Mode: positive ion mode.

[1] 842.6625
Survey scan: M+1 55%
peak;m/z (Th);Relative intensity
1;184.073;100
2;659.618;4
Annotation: PC 40:2, C48H92NO8P, [M+H]+; phosphatidylcholine by its class-specific fragments. Sum composition; the individual chains are not resolved. Retention time: 16.7 min. Energy setting: 30.

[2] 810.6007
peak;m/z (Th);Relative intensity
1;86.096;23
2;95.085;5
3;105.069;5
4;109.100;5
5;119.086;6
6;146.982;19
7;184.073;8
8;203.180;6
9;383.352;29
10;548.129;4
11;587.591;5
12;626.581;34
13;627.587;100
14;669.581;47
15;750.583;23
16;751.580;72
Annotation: Ion formula C46H85NO8P+; adduct and structure open. Retention time: 16.7 min. Energy setting: 30.

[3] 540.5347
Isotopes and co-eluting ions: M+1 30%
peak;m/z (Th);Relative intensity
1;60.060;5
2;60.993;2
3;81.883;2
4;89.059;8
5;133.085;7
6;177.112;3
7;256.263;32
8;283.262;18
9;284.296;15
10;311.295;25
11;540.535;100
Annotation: Ion formula C34H70NO3+; adduct and structure open. Retention time: 16.7 min. Energy setting: 30.

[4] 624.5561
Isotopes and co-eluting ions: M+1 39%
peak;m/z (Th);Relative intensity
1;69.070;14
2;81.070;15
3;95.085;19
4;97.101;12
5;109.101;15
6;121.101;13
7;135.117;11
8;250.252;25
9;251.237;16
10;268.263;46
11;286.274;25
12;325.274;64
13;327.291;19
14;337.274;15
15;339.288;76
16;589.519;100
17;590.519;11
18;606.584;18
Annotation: Peaks explained: 589.519 C38H69O4+, 339.288 C21H39O3+, 325.274 C20H37O3+. Ion formula C38H74NO5+; adduct and structure open. Retention time: 16.7 min. Energy setting: 30.

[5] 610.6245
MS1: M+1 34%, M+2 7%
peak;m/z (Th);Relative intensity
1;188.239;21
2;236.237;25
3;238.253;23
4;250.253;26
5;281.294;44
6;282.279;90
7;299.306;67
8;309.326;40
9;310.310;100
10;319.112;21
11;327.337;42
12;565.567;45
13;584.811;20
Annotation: Formula C38H79N3O2 ([M+H]+), rings plus double bonds: 1. No structure assigned. Retention time: 16.7 min. Energy setting: 30.

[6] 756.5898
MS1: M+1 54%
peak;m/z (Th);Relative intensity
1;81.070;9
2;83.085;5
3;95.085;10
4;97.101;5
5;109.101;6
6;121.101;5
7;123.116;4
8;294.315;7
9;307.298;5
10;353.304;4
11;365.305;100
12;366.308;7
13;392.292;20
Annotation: Likely formula C43H82NO7P ([M+H]+, ion C43H83NO7P+). Retention time: 16.8 min. Energy setting: 30.

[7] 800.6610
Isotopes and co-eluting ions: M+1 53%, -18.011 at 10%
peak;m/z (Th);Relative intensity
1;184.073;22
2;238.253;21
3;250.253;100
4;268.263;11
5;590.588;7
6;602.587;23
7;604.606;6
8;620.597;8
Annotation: Lipid HexCer 40:1;O3 (C46H89NO9, [M+H]+); chains and positions are not fixed. Retention time: 16.8 min. Energy setting: 30.

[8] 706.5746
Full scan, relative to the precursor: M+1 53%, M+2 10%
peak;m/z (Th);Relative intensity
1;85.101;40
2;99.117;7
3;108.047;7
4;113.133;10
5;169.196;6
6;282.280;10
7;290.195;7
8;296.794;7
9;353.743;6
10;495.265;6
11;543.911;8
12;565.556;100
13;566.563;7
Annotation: Peaks explained: 565.556 C37H73O3+, 85.101 C6H13+. Ion formula C39H81NO7P+; adduct and structure open. Retention time: 16.8 min. Energy setting: 30.

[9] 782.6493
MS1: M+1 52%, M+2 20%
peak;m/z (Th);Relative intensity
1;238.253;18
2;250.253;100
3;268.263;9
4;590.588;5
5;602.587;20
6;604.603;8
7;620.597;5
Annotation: Likely formula C46H87NO8 ([M+H]+, ion C46H88NO8+). Retention time: 16.8 min. Energy setting: 30.

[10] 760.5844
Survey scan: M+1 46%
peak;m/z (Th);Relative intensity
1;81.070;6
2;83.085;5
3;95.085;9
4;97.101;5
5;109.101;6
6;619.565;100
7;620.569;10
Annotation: PE 37:1, C42H82NO8P, [M+H]+; phosphatidylethanolamine by its class-specific fragments. Sum composition; the individual chains are not resolved. Retention time: 16.8 min. Energy setting: 30.

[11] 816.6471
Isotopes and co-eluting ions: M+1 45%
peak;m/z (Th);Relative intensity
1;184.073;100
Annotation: Likely formula C46H90NO8P ([M+H]+, ion C46H91NO8P+). Retention time: 16.8 min. Energy setting: 30.

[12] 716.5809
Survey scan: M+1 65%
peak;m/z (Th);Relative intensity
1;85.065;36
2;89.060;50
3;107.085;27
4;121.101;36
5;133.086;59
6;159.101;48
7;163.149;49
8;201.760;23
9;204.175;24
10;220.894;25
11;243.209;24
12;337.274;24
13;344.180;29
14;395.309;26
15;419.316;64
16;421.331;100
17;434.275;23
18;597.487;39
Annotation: Ion formula C44H78NO6+; adduct and structure open. Retention time: 16.9 min. Energy setting: 30.

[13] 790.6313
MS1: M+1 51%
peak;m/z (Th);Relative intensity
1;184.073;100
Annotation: Ion formula C44H89NO8P+; adduct and structure open. Retention time: 16.9 min. Energy setting: 30.

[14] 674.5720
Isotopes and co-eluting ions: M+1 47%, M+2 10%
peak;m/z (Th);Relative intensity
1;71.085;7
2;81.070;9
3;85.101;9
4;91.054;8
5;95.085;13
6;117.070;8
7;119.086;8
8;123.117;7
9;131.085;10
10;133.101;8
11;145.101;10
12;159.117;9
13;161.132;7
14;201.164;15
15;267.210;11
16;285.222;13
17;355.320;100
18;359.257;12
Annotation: diacylglycerol; DG 19:0_20:5; C42H72O5; [M+NH4]+. Double-bond positions are not determined. Retention time: 16.9 min. Energy setting: 30.

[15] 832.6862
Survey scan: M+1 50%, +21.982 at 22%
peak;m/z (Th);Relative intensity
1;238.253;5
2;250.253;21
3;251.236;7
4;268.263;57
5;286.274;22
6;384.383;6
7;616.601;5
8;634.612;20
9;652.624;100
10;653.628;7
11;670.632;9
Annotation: Likely formula C47H93NO10 ([M+H]+, ion C47H94NO10+). Class: Sphingolipids. Retention time: 16.9 min. Energy setting: 30.

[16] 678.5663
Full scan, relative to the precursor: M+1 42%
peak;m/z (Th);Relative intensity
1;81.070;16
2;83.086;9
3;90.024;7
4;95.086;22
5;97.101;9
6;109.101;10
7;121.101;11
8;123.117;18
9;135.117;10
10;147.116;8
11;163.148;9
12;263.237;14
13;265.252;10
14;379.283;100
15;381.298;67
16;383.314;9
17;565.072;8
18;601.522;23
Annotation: Likely formula C41H72O6 ([M+NH4]+, ion C41H76NO6+). Class: Glycerolipids. Retention time: 16.9 min. Energy setting: 30.

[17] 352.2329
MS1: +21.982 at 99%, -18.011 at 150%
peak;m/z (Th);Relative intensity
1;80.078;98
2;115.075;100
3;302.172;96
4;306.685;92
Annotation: Ion formula C16H34NO7+; adduct and structure open. This ion alone may not settle the call. Retention time: 16.9 min. Energy setting: 30.

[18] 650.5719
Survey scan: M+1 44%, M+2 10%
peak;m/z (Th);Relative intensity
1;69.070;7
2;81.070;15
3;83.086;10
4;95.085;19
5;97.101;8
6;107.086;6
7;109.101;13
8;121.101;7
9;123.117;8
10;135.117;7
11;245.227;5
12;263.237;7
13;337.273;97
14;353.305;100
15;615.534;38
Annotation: Level 3: DG 18:2_19:1 | C40H72O5 | [M+NH4]+. Retention time: 16.9 min. Energy setting: 30.

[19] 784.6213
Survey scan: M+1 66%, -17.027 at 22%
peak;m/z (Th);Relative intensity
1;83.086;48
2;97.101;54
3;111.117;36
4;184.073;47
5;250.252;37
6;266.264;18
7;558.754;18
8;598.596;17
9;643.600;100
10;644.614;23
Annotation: Ion formula C45H87NO7P+; adduct and structure open. Class: Glycerophospholipids. Retention time: 17.0 min. Energy setting: 30.

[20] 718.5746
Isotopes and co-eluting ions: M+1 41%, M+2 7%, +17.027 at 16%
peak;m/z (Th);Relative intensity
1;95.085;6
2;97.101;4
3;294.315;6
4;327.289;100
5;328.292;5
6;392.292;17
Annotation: Likely formula C40H80NO7P ([M+H]+, ion C40H81NO7P+). Retention time: 17.0 min. Energy setting: 30.

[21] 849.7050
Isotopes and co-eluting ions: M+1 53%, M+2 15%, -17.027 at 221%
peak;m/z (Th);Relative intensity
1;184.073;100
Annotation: Ion formula C47H98N2O8P+; adduct and structure open. Retention time: 17.0 min. Energy setting: 30.

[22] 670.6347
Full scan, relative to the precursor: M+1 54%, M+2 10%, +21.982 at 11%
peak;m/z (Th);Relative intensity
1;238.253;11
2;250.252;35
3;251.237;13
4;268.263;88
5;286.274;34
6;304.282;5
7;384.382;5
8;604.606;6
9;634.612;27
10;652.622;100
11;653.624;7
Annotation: Likely formula C41H83NO5 ([M+H]+, ion C41H84NO5+). Retention time: 17.0 min. Energy setting: 30.

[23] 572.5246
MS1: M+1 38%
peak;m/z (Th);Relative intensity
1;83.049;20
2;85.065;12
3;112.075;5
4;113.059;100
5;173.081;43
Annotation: Tentative composition C34H70NO5+. Retention time: 17.0 min. Energy setting: 30.

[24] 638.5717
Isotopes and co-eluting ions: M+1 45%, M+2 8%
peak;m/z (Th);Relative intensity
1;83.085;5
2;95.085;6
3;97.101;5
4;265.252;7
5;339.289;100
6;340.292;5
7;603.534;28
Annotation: Peaks explained: 603.534 C39H71O4+, 339.289 C21H39O3+, 265.252 C18H33O+, 95.085 C7H11+. [M+NH4]+ of DG 18:1_18:1, C39H72O5 (rule-based lipid annotation). Double-bond positions are not determined. Retention time: 17.0 min. Energy setting: 30.

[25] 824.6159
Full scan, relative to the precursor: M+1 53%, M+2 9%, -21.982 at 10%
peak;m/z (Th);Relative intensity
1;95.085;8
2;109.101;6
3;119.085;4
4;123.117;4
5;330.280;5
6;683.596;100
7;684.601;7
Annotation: [M+H]+ of PE 42:4, C47H86NO8P (rule-based lipid annotation). Retention time: 17.0 min. Energy setting: 30.

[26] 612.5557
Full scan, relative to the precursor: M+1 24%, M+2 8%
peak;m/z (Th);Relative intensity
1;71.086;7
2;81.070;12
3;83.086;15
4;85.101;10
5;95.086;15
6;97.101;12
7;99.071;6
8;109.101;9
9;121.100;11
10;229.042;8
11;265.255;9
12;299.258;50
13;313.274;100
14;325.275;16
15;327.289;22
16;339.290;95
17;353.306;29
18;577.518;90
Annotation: Level 3: DG 34:1 | C37H70O5 | [M+NH4]+. Sum composition; the individual chains are not resolved. Retention time: 17.0 min. Energy setting: 30.

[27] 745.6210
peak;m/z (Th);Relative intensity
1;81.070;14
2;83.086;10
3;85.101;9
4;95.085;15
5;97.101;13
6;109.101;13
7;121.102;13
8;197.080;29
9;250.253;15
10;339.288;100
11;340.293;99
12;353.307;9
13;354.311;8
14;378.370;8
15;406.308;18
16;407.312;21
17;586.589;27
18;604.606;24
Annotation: Fragments: 406.308 C21H45NO4P+, 339.288 C21H39O3+, 250.253 C17H32N+. Ion formula C42H86N2O6P+; adduct and structure open. Retention time: 17.0 min. Energy setting: 30.

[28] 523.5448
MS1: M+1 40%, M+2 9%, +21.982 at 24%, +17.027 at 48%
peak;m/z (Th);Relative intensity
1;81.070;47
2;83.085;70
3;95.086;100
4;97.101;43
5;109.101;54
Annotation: Assigned ions: 95.086 C7H11+, 83.085 C6H11+. Ion formula C35H71O2+; adduct and structure open. Retention time: 17.0 min. Energy setting: 30.

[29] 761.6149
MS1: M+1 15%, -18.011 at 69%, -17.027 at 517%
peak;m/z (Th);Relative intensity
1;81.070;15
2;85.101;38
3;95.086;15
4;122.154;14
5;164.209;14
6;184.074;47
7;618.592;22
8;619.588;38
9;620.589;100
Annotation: Ion formula C42H86N2O7P+; adduct and structure open. This ion alone may not settle the call. Retention time: 17.0 min. Energy setting: 30.

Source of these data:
Source: Caenorhabditis elegans
Mass spectrometer: Thermo Orbitrap ID-X Tribrid
Study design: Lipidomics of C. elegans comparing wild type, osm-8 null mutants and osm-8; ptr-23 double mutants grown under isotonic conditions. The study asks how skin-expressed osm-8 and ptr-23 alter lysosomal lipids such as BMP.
Time: day 1 adult
Method: positive mode lipidomics, C18
Genotype: wild type
Material: whole worms (day 1 adults)
Medium: NGM plates with OP50, 51 mM NaCl
Title: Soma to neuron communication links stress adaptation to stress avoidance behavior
